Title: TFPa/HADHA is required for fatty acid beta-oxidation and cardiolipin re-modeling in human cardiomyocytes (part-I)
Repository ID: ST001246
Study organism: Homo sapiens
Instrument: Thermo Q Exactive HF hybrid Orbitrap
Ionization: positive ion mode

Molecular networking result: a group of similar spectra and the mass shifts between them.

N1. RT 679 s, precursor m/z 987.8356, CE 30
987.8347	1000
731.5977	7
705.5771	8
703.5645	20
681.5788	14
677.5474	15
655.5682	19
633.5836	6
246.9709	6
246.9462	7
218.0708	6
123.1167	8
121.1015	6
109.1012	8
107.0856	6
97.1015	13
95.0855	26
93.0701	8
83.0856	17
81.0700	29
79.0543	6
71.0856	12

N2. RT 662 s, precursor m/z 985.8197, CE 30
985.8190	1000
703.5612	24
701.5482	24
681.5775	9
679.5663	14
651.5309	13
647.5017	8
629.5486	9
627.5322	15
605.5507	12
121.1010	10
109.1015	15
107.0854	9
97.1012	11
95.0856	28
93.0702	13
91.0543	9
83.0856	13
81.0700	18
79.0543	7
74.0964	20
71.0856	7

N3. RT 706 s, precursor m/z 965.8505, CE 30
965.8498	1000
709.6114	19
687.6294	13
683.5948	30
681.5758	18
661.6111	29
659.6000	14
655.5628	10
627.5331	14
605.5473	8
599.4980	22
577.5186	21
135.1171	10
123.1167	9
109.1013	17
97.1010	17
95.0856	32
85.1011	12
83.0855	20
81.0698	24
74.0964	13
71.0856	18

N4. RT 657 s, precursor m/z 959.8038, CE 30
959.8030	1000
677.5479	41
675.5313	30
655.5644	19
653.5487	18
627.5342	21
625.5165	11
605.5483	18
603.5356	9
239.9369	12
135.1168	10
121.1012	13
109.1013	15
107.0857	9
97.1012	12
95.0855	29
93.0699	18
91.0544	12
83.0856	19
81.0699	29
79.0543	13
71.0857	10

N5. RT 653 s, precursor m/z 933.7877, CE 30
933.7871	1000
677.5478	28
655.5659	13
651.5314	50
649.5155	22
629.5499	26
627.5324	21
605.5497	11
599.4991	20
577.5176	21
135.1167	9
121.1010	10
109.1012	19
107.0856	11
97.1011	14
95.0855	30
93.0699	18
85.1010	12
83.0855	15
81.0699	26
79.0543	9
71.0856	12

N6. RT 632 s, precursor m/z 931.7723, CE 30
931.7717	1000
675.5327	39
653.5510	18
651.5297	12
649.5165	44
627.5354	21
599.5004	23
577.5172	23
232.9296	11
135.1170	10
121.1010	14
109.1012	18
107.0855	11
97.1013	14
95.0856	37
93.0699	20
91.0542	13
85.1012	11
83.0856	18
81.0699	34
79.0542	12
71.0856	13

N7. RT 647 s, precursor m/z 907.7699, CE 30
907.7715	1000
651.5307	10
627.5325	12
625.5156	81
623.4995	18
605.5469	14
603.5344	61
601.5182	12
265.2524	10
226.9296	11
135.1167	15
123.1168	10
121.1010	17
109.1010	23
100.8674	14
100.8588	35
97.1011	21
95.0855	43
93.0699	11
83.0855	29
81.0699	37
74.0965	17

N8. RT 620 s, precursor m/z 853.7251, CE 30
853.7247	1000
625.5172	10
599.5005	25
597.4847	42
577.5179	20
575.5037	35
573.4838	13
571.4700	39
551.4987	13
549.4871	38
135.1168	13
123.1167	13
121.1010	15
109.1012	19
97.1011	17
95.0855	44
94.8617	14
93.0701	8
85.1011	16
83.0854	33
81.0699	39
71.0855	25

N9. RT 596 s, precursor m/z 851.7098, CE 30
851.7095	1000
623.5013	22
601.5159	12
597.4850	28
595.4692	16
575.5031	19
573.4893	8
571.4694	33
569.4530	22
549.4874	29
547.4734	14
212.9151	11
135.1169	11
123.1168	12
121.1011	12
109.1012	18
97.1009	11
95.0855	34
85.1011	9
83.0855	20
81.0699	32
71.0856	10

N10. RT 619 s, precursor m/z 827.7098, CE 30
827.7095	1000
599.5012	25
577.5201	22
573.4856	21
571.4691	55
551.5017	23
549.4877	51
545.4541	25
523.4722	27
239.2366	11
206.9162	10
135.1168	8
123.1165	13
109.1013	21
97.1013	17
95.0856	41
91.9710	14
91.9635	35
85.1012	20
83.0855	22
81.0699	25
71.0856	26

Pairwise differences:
N1 - N4: 28.0318 (+C2H4)
N2 - N4: 26.0159 (+C2H2)
N4 - N6: 28.0315 (+C2H4)
N2 - N5: 52.0319 (+C4H4)
N6 - N8: 78.0472 (+C6H6)
N3 - N5: 32.0628 (+C2H8)
N5 - N7: 26.0178 (+C2H2)
N8 - N9: 2.0153 (+H2)
N8 - N10: 26.0153 (+C2H2)

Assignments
N1: Best ion formula, uncertain: C63H112NaO6+.
N4: Best ion formula, uncertain: C61H108NaO6+.
N2: Best ion formula, uncertain: C63H110NaO6+.
N6: Ion C59H104NaO6+, likely [M+Na]+ of C59H104O6; structure open. Class: Glycerolipids.
N5: Best ion formula, uncertain: C59H106NaO6+.
N8: Best ion formula, uncertain: C53H98NaO6+.
N3: Best ion formula, uncertain: C61H114NaO6+.
N7: Ion C57H104NaO6+, likely [M+Na]+ of C57H104O6; structure open. Class: Glycerolipids.
N9: Ion C53H96NaO6+, likely [M+Na]+ of C53H96O6; structure open. Class: Glycerolipids. Confidence 0.95.
N10: Ion C51H96NaO6+, likely [M+Na]+ of C51H96O6; structure open. Class: Glycerolipids. Confidence 0.97.
